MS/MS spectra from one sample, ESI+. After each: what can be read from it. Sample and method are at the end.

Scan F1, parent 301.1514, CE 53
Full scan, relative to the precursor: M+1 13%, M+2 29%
strong (>30%): 70.0653 [C4H8N+] 301.1508 [precursor]
medium (5-30%): 71.0493 [C4H7O+] 74.0602 [C3H8NO+] 84.0809 [C5H10N+] 116.0708 [C5H10NO2+] 144.0775 [C5H10N3O2+] 158.0817 [C7H12NO3+] 158.0934 [C6H12N3O2+] 196.1087 [C9H14N3O2+] 259.1405 [C10H19N4O4+ (C2H2O lost)] 283.1402 [C12H19N4O4+ (H2O lost)]
weak (<5%): 56.0498 [C3H6N+] 144.0661 [C6H10NO3+] 214.1193 [C9H16N3O3+ (C3H5NO2 lost)] 242.1142 [C10H16N3O4+ (C2H5NO lost)] 256.1305 [C11H18N3O4+ (CH3NO lost)] 284.1240 [C12H18N3O5+ (NH3 lost)]
Assignment: C12H21N4O5+; most likely C12H20N4O5 as [M+H]+. No structure assigned. Class: Carboxylic acids and derivatives. (p = 0.87). It comes off at 10.9 min.

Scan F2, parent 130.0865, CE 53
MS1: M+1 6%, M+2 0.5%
strong (>30%): 84.0809 [C5H10N+ (CH2O2 lost)] 130.0865 [precursor]
medium (5-30%): 85.0842
weak (<5%): 82.0653
Assignment: C6H12NO2+; most likely C6H11NO2 as [M+H]+. No structure assigned. Class: Carboxylic acids and derivatives. (p = 0.99). It comes off at 11.0 min.

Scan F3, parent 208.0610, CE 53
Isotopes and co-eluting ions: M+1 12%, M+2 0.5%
strong (>30%): 162.0552 [C9H8NO2+ (CH2O2 lost)]
medium (5-30%): 89.0387 [C7H5+] 116.0496 [C8H6N+ (C2H4O4 lost)] 134.0604 [C8H8NO+ (C2H2O3 lost)] 163.0587 190.0503 [C10H8NO3+ (H2O lost)]
weak (<5%): 92.0495 144.0448 [C9H6NO+ (CH2O2 + H2O lost)]
Assignment: C10H10NO4+; most likely C10H9NO4 as [M+H]+. No structure assigned. (p = 0.96). It comes off at 11.0 min.
Structure candidates for C10H9NO4 [M+H]+, most likely first: 0.08 2-(6-hydroxy-2-oxo-1,3-dihydroindol-3-yl)acetic acid, O=C(O)CC1C(=O)Nc2cc(O)ccc21 | 0.07 2-(7-hydroxy-2-oxo-1,3-dihydroindol-3-yl)acetic acid, O=C(O)CC1C(=O)Nc2c(O)cccc21 | 0.05 2-(5-hydroxy-2-oxo-1,3-dihydroindol-3-yl)acetic acid, O=C(O)CC1C(=O)Nc2ccc(O)cc21 (in silico) | 0.80 none of these

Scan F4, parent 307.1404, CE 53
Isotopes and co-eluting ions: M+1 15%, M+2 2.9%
strong (>30%): 202.0981 [C11H12N3O+] 307.1404 [precursor]
medium (5-30%): 70.0653 [C4H8N+] 108.0446 [C6H6NO+] 150.0666 [C7H8N3O+] 203.1016 204.1137 [C11H14N3O+] 220.1087 [C11H14N3O2+ (C3H5NO2 lost)] 247.1197 [C12H15N4O2+ (C2H4O2 lost)] 265.1299 [C12H17N4O3+ (C2H2O lost)] 289.1300 [C14H17N4O3+ (H2O lost)] 290.1241
weak (<5%): 72.0809 [C4H10N+] 80.0495 [C5H6N+] 81.0336 [C5H5O+] 134.0481 149.0587 248.1024
Assignment: C14H19N4O4+; most likely C14H18N4O4 as [M+H]+. No structure assigned. Class: Carboxylic acids and derivatives. (p = 0.98). It comes off at 11.0 min.
Structure candidates for C14H18N4O4 [M+H]+, most likely first: 0.15 CC(=O)NC(CCCNc1nc2ccc(O)cc2[nH]1)C(=O)O (in silico) | 0.85 none of these

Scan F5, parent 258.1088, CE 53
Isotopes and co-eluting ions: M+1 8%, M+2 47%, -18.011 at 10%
strong (>30%): 258.1097 [precursor]
medium (5-30%): 68.0497 [C4H6N+] 70.0653 [C4H8N+] 80.0496 [C5H6N+] 81.0337 [C5H5O+] 84.0445 [C4H6NO+] 84.0809 [C5H10N+] 98.0602 [C5H8NO+] 116.0707 [C5H10NO2+] 117.0699 [C9H9+] 142.0867 [C7H12NO2+] 172.0723 [C6H10N3O3+ (C4H6O2 lost)] 184.0723 [C7H10N3O3+ (C3H6O2 lost)] 196.0724 [C8H10N3O3+ (C2H6O2 lost)] 222.0744 240.0984 [C10H14N3O4+ (H2O lost)] 241.1208
weak (<5%): 95.0606 [C5H7N2+]
Assignment: Formula only (level 4): C10H15N3O5, [M+H]+. It comes off at 11.0 min.

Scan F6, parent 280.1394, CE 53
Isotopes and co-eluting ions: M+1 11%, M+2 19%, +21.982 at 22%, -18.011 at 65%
strong (>30%): 84.0809 [C5H10N+] 130.0865 [C6H12NO2+] 262.1290 [C11H20NO6+ (H2O lost)]
medium (5-30%): 56.0497 [C3H6N+] 67.0545 [C5H7+] 70.0653 [C4H8N+] 72.0809 [C4H10N+] 102.0915 [C5H12NO+] 103.0544 [C8H7+] 118.0865 [C5H12NO2+] 120.0810 [C8H10N+] 131.0901 166.0869 [C9H12NO2+] 216.1235 [C10H18NO4+ (CH2O2 + H2O lost)] 234.1348 [C10H20NO5+ (CH2O2 lost)] 235.1079 244.1185 [C11H18NO5+ (2 H2O lost)] 280.1393 [precursor]
Assignment: C11H22NO7+; most likely C11H21NO7 as [M+H]+. No structure assigned. Class: Carboxylic acids and derivatives. (p = 0.97). It comes off at 11.0 min.

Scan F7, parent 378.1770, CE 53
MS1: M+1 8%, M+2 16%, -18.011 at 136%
strong (>30%): 70.0653 [C4H8N+] 378.1743 [precursor]
medium (5-30%): 67.0545 [C5H7+] 68.0497 [C4H6N+] 72.0810 [C4H10N+] 84.0809 [C5H10N+] 86.0966 [C5H12N+] 91.0545 [C7H7+] 110.0602 [C6H8NO+] 116.0708 [C5H10NO2+] 120.0810 [C8H10N+] 126.0914 [C7H12NO+] 130.0866 [C6H12NO2+] 198.1130 [C10H16NO3+] 288.1453 [C13H22NO6+ (C3H6O3 lost)] 360.1655 [C16H26NO8+ (H2O lost)] 361.1692 361.2849
Assignment: Level 4: C16H28NO9+. It comes off at 11.0 min.

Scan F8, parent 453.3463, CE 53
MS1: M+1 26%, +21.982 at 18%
strong (>30%): 100.1122 [C6H14N+] 453.3433 [precursor]
medium (5-30%): 70.0653 [C4H8N+] 83.0856 [C6H11+] 84.0809 [C5H10N+] 86.0966 [C5H12N+] 111.0442 [C6H7O2+] 128.0709 [C6H10NO2+] 182.1544 [C11H20NO+] 209.1654 [C12H21N2O+] 210.1496 [C12H20NO2+] 226.1918 [C12H24N3O+] 326.2804 [C18H36N3O2+] 348.1919 435.3338 [C24H43N4O3+ (H2O lost)] 436.3368
weak (<5%): 82.0652 [C5H8N+] 436.1807
Assignment: Composition C24H45N4O4+; not identified further. Class: Lactams. (p = 0.99). It comes off at 11.0 min.

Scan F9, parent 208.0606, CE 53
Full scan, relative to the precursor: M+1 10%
strong (>30%): 162.0553 [C9H8NO2+ (CH2O2 lost)]
medium (5-30%): 89.0387 [C7H5+] 116.0497 [C8H6N+ (C2H4O4 lost)] 134.0603 [C8H8NO+ (C2H2O3 lost)] 163.0588 190.0504 [C10H8NO3+ (H2O lost)]
weak (<5%): 92.0496 144.0449 [C9H6NO+ (CH2O2 + H2O lost)] 208.0611 [precursor]
Assignment: Composition C10H10NO4+; not identified further. Class: Indoles and derivatives. (p = 1.00). It comes off at 11.0 min.

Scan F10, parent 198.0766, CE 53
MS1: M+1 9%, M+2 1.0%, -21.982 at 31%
strong (>30%): 198.0763 [precursor]
medium (5-30%): 80.0496 [C5H6N+] 96.0445 [C5H6NO+] 108.0446 [C6H6NO+ (C3H6O3 lost)] 126.0552 [C6H8NO2+ (C3H4O2 lost)] 152.0822 180.0656 [C9H10NO3+ (H2O lost)]
weak (<5%): 68.0133 [C3H2NO+] 79.0545 [C6H7+] 81.0337 [C5H5O+] 94.0654 [C6H8N+] 109.0473 110.0604 [C6H8NO+ (C3H4O3 lost)] 122.0603 [C7H8NO+ (C2H4O3 lost)] 134.0604 [C8H8NO+ (CH2O2 + H2O lost)] 140.0709 [C7H10NO2+ (C2H2O2 lost)] 152.0707 [C8H10NO2+ (CH2O2 lost)] 170.0814 [C8H12NO3+ (CO lost)]
Assignment: Composition C9H12NO4+; not identified further. (p = 1.00). It comes off at 11.0 min.

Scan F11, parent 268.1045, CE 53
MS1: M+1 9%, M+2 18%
strong (>30%): 137.0461 [C5H5N4O+] 152.0570 [C5H6N5O+]
medium (5-30%): 110.0351 [C4H4N3O+] 119.0355 [C5H3N4+] 153.0415 [C5H5N4O2+]
Assignment: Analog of Guanosine (Nc1nc2c(ncn2C2OC(CO)C(O)C2O)c(=O)[nH]1); mass difference -15.9949, -O. 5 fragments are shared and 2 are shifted. Likely C10H13N5O4, observed as [M+H]+. The link is tentative. It comes off at 11.0 min.

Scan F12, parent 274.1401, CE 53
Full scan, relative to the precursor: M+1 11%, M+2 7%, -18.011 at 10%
strong (>30%): 70.0653 [C4H8N+] 130.0502 [C5H8NO3+] 256.1297 [C11H18N3O4+ (H2O lost)] 274.1405 [precursor]
medium (5-30%): 68.0497 [C4H6N+] 71.0493 [C4H7O+] 72.0809 [C4H10N+] 84.0445 [C4H6NO+] 84.0809 [C5H10N+] 95.0604 [C5H7N2+] 96.0445 [C5H6NO+] 97.0285 [C5H5O2+] 114.1028 [C5H12N3+] 226.0710 228.1352 [C10H18N3O3+ (CH2O2 lost)] 238.0713 256.0823 257.1331
Assignment: Composition C11H20N3O5+; not identified further. (p = 0.96). It comes off at 11.0 min.

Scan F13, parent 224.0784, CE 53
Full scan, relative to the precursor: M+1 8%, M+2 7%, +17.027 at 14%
strong (>30%): 178.0728 [C7H8N5O+ (CH2O2 lost)] 224.0761 [precursor]
medium (5-30%): 91.0543 110.0350 [C4H4N3O+] 119.0857 153.0409 [C5H5N4O2+ (C3H5NO lost)] 179.0758 179.1070
weak (<5%): 79.0543 81.0448 82.0527 110.0603 110.0714 [C5H8N3+] 135.0303 137.0964 152.0457 [C6H6N3O2+ (C2H4N2O lost)] 161.0964 165.0913
Assignment: C8H10N5O3+; most likely C8H9N5O3 as [M+H]+. No structure assigned. (p = 0.99). It comes off at 11.0 min.
Structure candidates for C8H9N5O3 [M+H]+, most likely first: 0.44 2-[(6-oxo-1,7-dihydropurin-2-yl)amino]propanoic acid, CC(Nc1nc2nc[nH]c2c(=O)[nH]1)C(=O)O | 0.11 N2-Carboxyethyl-guanine, O=C(O)CCNc1nc2nc[nH]c2c(=O)[nH]1 | 0.03 CC(O)C(=O)Nc1nc2nc[nH]c2c(=O)[nH]1 (in silico) | 0.42 none of these

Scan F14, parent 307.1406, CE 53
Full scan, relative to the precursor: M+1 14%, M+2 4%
strong (>30%): 202.0981 [C11H12N3O+] 307.1403 [precursor]
medium (5-30%): 70.0653 [C4H8N+] 81.0336 [C5H5O+] 84.0810 [C5H10N+] 108.0445 [C6H6NO+] 134.0477 [C7H6N2O+•] 150.0666 [C7H8N3O+] 203.1017 204.1139 [C11H14N3O+] 220.1085 [C11H14N3O2+ (C3H5NO2 lost)] 247.1196 [C12H15N4O2+ (C2H4O2 lost)] 248.1024 [C12H14N3O3+ (C2H5NO lost)] 265.1300 [C12H17N4O3+ (C2H2O lost)] 289.1300 [C14H17N4O3+ (H2O lost)] 290.1243
weak (<5%): 72.0809 [C4H10N+] 272.1132
Assignment: C14H19N4O4+; most likely C14H18N4O4 as [M+H]+. No structure assigned. Class: Carboxylic acids and derivatives. (p = 0.99). It comes off at 11.0 min.
Structure candidates for C14H18N4O4 [M+H]+, most likely first: 0.15 CC(=O)NC(CCCNc1nc2ccc(O)cc2[nH]1)C(=O)O (in silico) | 0.85 none of these

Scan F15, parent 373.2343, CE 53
strong (>30%): 70.0653 [C4H8N+] 84.0809 [C5H10N+] 86.0965 [C5H12N+] 132.1021 [C6H14NO2+] 210.1493 [C12H20NO2+] 212.1046 [C11H16O4+•] 337.2122 [C18H29N2O4+ (2 H2O lost)] 355.2243 [C18H31N2O5+ (H2O lost)]
medium (5-30%): 68.0497 [C4H6N+] 84.0446 [C4H6NO+] 100.1122 [C6H14N+] 111.0443 [C6H7O2+] 116.0707 [C5H10NO2+] 128.0709 [C6H10NO2+] 182.1542 [C11H20NO+] 194.0939 [C11H14O3+•] 228.1599 [C12H22NO3+] 356.1433
Assignment: Composition C18H33N2O6+; not identified further. Class: Carboxylic acids and derivatives. (p = 0.93). It comes off at 11.0 min.

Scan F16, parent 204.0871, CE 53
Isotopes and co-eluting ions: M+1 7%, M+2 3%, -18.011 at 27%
strong (>30%): 84.0445 [C4H6NO+] 84.0809 [C5H10N+] 95.0367 [C5H5NO+•] 96.0447 [C5H6NO+] 97.0285 [C5H5O2+] 126.0552 [C6H8NO2+ (C2H6O3 lost)] 144.0658 [C6H10NO3+ (C2H4O2 lost)] 186.0766 [C8H12NO4+ (H2O lost)] 204.0869 [precursor]
medium (5-30%): 60.0447 [C2H6NO+] 68.0497 [C4H6N+] 70.0653 [C4H8N+] 81.0336 [C5H5O+] 114.0551 [C5H8NO2+ (C3H6O3 lost)] 130.0501 [C5H8NO3+ (C3H6O2 lost)] 138.0552 [C7H8NO2+ (CH6O3 lost)] 142.0502 [C6H8NO3+ (C2H6O2 lost)] 168.0657 [C8H10NO3+ (2 H2O lost)]
Assignment: Composition C8H14NO5+; not identified further. (p = 0.99). It comes off at 11.1 min.

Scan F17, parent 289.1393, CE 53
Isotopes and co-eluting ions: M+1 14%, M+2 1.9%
strong (>30%): 289.1398 [precursor]
medium (5-30%): 133.0763 [C8H9N2+] 175.0871 [C10H11N2O+] 189.1026 [C11H13N2O+] 217.0977 [C12H13N2O2+ (H8O4 lost)] 235.1079 [C12H15N2O3+ (3 H2O lost)] 253.1185 [C12H17N2O4+ (2 H2O lost)] 270.0976 271.1292 [C12H19N2O5+ (H2O lost)]
weak (<5%): 61.0286 [C2H5O2+] 65.0388 [C5H5+] 121.0764 [C7H9N2+] 131.0605 [C8H7N2+] 145.0762 [C9H9N2+] 147.0921 [C9H11N2+] 163.0870 [C9H11N2O+] 193.0980 [C10H13N2O2+ (C2H8O4 lost)] 205.0979 [C11H13N2O2+ (CH8O4 lost)]
Assignment: C12H21N2O6+; most likely C12H20N2O6 as [M+H]+. No structure assigned. Class: Diazines. (p = 0.93). It comes off at 11.1 min.
Structure candidates for C12H20N2O6 [M+H]+, most likely first: 0.15 4-[6-(2,3,4-trihydroxybutyl)pyrazin-2-yl]butane-1,2,3-triol, OCC(O)C(O)Cc1cncc(CC(O)C(O)CO)n1 | 0.08 4-[5-(2,3,4-trihydroxybutyl)pyrazin-2-yl]butane-1,2,3-triol, OCC(O)C(O)Cc1cnc(CC(O)C(O)CO)cn1 (in silico) | 0.05 OCC(O)CC(O)c1cnc(CC(O)C(O)CO)cn1 | 0.04 1-[5-(3,4-dihydroxybutyl)pyrazin-2-yl]butane-1,2,3,4-tetrol, OCC(O)CCc1cnc(C(O)C(O)C(O)CO)cn1 | 0.68 none of these

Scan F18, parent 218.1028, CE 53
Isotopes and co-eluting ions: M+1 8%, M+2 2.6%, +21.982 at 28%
strong (>30%): 84.0809 [C5H10N+] 172.0973 [C8H14NO3+ (CH2O2 lost)] 218.1033 [precursor]
medium (5-30%): 68.0497 [C4H6N+] 70.0653 [C4H8N+] 74.0602 [C3H8NO+] 80.0496 [C5H6N+] 82.0652 [C5H8N+] 86.0602 [C4H8NO+] 94.0652 [C6H8N+] 95.0605 126.0915 [C7H12NO+ (C2H4O4 lost)] 130.0865 [C6H12NO2+ (C3H4O3 lost)] 144.0813 154.0865 [C8H12NO2+ (CH2O2 + H2O lost)] 182.0816 [C9H12NO3+ (2 H2O lost)] 199.1093 200.0926 [C9H14NO4+ (H2O lost)]
Assignment: Composition C9H16NO5+; not identified further. Class: Carboxylic acids and derivatives. (p = 1.00). It comes off at 11.1 min.

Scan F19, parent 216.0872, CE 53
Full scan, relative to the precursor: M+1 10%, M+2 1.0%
strong (>30%): 70.0653 [C4H8N+] 80.0496 [C5H6N+] 114.0664 122.0603 [C7H8NO+ (C2H6O4 lost)] 138.0553 [C7H8NO2+ (C2H6O3 lost)] 144.0811 152.0710 [C8H10NO2+ (CH2O2 + H2O lost)] 170.0815 [C8H12NO3+ (CH2O2 lost)] 180.0659 [C9H10NO3+ (2 H2O lost)] 198.0761 [C9H12NO4+ (H2O lost)] 199.1094 216.0871 [precursor]
medium (5-30%): 74.0602 [C3H8NO+] 84.0809 [C5H10N+] 94.0653 [C6H8N+] 109.0525 [C6H7NO+•] 134.0603 [C8H8NO+ (CH6O4 lost)] 140.0710 [C7H10NO2+ (C2H4O3 lost)]
Assignment: C9H14NO5+; most likely C9H13NO5 as [M+H]+. No structure assigned. (p = 0.72). It comes off at 11.1 min.

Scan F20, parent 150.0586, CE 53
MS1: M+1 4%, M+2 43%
strong (>30%): 56.0498 [C3H6N+ (C2H6O2S lost)] 61.0109 [C2H5S+ (C3H7NO2 lost)] 104.0530 [C4H10NS+ (CH2O2 lost)] 133.0320 [C5H9O2S+ (NH3 lost)]
medium (5-30%): 70.0653 74.0238 [C2H4NO2+ (C3H8S lost)] 74.0602 [C3H8NO+ (C2H4OS lost)] 87.0264 [C4H7S+ (CH5NO2 lost)] 102.0551 [C4H8NO2+ (CH4S lost)] 109.0511
weak (<5%): 57.0531 82.0401 96.0684 105.0570 108.0434 109.0762 119.0353 134.0357
Assignment: Level 2: Methionine | C5H11NO2S | [M+H]+ | CSCCC(N)C(=O)O. Compound class: Carboxylic acids and derivatives. It comes off at 11.1 min.

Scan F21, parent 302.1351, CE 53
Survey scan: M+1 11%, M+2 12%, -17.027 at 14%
strong (>30%): 70.0653 [C4H8N+] 302.1341 [precursor]
medium (5-30%): 68.0497 [C4H6N+] 71.0494 [C4H7O+] 80.0496 [C5H6N+] 84.0809 [C5H10N+] 98.0602 [C5H8NO+] 99.0442 [C5H7O2+] 116.0708 [C5H10NO2+] 144.0656 [C6H10NO3+] 158.0926 [C6H12N3O2+] 188.0922 [C8H14NO4+] 196.1088 [C9H14N3O2+] 235.1079 250.1077 256.1302 [C11H18N3O4+ (CH2O2 lost)] 259.1413 284.1248 [C12H18N3O5+ (H2O lost)]
Assignment: Composition C12H20N3O6+; not identified further. (p = 0.99). It comes off at 11.1 min.

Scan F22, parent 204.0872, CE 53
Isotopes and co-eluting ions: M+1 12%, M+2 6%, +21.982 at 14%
strong (>30%): 84.0445 [C4H6NO+] 84.0809 [C5H10N+] 95.0367 [C5H5NO+•] 96.0447 [C5H6NO+] 126.0552 [C6H8NO2+ (C2H6O3 lost)] 144.0658 [C6H10NO3+ (C2H4O2 lost)] 186.0766 [C8H12NO4+ (H2O lost)] 204.0866 [precursor]
medium (5-30%): 60.0447 [C2H6NO+] 68.0497 [C4H6N+] 70.0653 [C4H8N+] 81.0336 [C5H5O+] 97.0285 [C5H5O2+] 130.0501 [C5H8NO3+ (C3H6O2 lost)] 138.0552 [C7H8NO2+ (CH6O3 lost)] 140.1072 142.0502 [C6H8NO3+ (C2H6O2 lost)] 168.0658 [C8H10NO3+ (2 H2O lost)]
Assignment: Composition C8H14NO5+; not identified further. (p = 0.99). It comes off at 11.1 min.

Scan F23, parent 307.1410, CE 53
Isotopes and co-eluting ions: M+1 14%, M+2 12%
strong (>30%): 202.0981 [C11H12N3O+] 290.1241 307.1397 [precursor]
medium (5-30%): 70.0653 [C4H8N+] 72.0809 [C4H10N+] 80.0496 [C5H6N+] 81.0337 [C5H5O+] 84.0809 [C5H10N+] 108.0445 [C6H6NO+] 127.0392 [C6H7O3+] 150.0665 [C7H8N3O+] 203.1016 204.1137 [C11H14N3O+] 220.1090 [C11H14N3O2+ (C3H5NO2 lost)] 247.1194 [C12H15N4O2+ (C2H4O2 lost)] 265.1299 [C12H17N4O3+ (C2H2O lost)] 272.1134 289.1316
Assignment: C14H19N4O4+; most likely C14H18N4O4 as [M+H]+. No structure assigned. Class: Carboxylic acids and derivatives. (p = 0.98). It comes off at 11.2 min.
Structure candidates for C14H18N4O4 [M+H]+, most likely first: 0.15 CC(=O)NC(CCCNc1nc2ccc(O)cc2[nH]1)C(=O)O (in silico) | 0.85 none of these

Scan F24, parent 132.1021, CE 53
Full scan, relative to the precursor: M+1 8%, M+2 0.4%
strong (>30%): 86.0965 [C5H12N+ (CH2O2 lost)]
medium (5-30%): 69.0701 [C5H9+ (CH5NO2 lost)] 87.0998
Assignment: Composition C6H14NO2+; not identified further. Class: Carboxylic acids and derivatives. (p = 1.00). It comes off at 11.2 min.

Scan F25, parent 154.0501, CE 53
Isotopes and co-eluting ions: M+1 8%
strong (>30%): 154.0502 [precursor]
medium (5-30%): 80.0496 [C5H6N+ (C2H2O3 lost)] 96.0445 [C5H6NO+ (C2H2O2 lost)] 109.0524 [C6H7NO+•]
weak (<5%): 67.0419 68.0495 [C4H6N+ (C3H2O3 lost)] 81.0336 [C5H5O+ (C2H3NO2 lost)] 81.0574 82.0414 82.0652 [C5H8N+ (C2O3 lost)] 92.0495 [C6H6N+ (CH2O3 lost)] 95.0365 108.0446 [C6H6NO+ (CH2O2 lost)] 109.0761 110.0603 [C6H8NO+ (CO2 lost)] 126.0552 [C6H8NO2+ (CO lost)] 136.0396 [C7H6NO2+ (H2O lost)]
Assignment: Composition C7H8NO3+; not identified further. (p = 1.00). It comes off at 11.2 min.
Structure candidates for C7H7NO3 [M+H]+, most likely first: 0.20 2-(4-oxo-1-pyridinyl)acetic acid, O=C(O)Cn1ccc(=O)cc1 | 0.80 none of these

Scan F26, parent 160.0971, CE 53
strong (>30%): 90.0551 [C3H8NO2+ (C4H6O lost)] 114.0552 [C5H8NO2+ (C2H6O lost)] 114.0915 [C6H12NO+ (CH2O2 lost)] 160.0971 [precursor]
medium (5-30%): 68.0497 [C4H6N+ (C3H8O3 lost)] 70.0653 [C4H8N+ (C3H6O3 lost)] 86.0602 [C4H8NO+ (C3H6O2 lost)] 115.0867 115.0950
weak (<5%): 55.0182 69.0337 84.0446 96.0444 [C5H6NO+ (C2H8O2 lost)] 96.0809 115.0586 142.0868 [C7H12NO2+ (H2O lost)]
Assignment: C7H14NO3+; most likely C7H13NO3 as [M+H]+. No structure assigned. (p = 0.94). It comes off at 11.2 min.

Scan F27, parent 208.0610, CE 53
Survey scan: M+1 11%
strong (>30%): 162.0552 [C9H8NO2+ (CH2O2 lost)]
medium (5-30%): 89.0387 [C7H5+] 116.0496 [C8H6N+ (C2H4O4 lost)] 134.0603 [C8H8NO+ (C2H2O3 lost)] 144.0447 [C9H6NO+ (CH2O2 + H2O lost)] 163.0588 208.0609 [precursor]
weak (<5%): 92.0496 190.0502 [C10H8NO3+ (H2O lost)]
Assignment: C10H10NO4+; most likely C10H9NO4 as [M+H]+. No structure assigned. Class: Indoles and derivatives. (p = 0.98). It comes off at 11.2 min.
Structure candidates for C10H9NO4 [M+H]+, most likely first: 0.14 2-(7-hydroxy-2-oxo-1,3-dihydroindol-3-yl)acetic acid, O=C(O)CC1C(=O)Nc2c(O)cccc21 | 0.05 2-(6-hydroxy-2-oxo-1,3-dihydroindol-3-yl)acetic acid, O=C(O)CC1C(=O)Nc2cc(O)ccc21 | 0.03 2-(5-hydroxy-2-oxo-1,3-dihydroindol-3-yl)acetic acid, O=C(O)CC1C(=O)Nc2ccc(O)cc21 (in silico) | 0.78 none of these

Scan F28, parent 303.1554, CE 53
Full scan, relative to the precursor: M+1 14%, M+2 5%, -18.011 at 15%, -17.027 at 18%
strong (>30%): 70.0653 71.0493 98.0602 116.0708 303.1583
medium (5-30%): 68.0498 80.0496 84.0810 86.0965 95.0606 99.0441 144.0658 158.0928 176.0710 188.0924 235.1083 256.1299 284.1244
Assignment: Unknown. It comes off at 11.2 min.

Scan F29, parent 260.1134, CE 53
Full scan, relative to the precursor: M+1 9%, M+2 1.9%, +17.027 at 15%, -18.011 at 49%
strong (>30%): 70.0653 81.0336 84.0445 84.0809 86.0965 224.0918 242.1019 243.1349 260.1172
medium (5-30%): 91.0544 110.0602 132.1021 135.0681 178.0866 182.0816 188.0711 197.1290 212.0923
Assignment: No annotation. It comes off at 11.2 min.

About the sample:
Source given for the study: Mus musculus
MS platform: Thermo Q Exactive Orbitrap
This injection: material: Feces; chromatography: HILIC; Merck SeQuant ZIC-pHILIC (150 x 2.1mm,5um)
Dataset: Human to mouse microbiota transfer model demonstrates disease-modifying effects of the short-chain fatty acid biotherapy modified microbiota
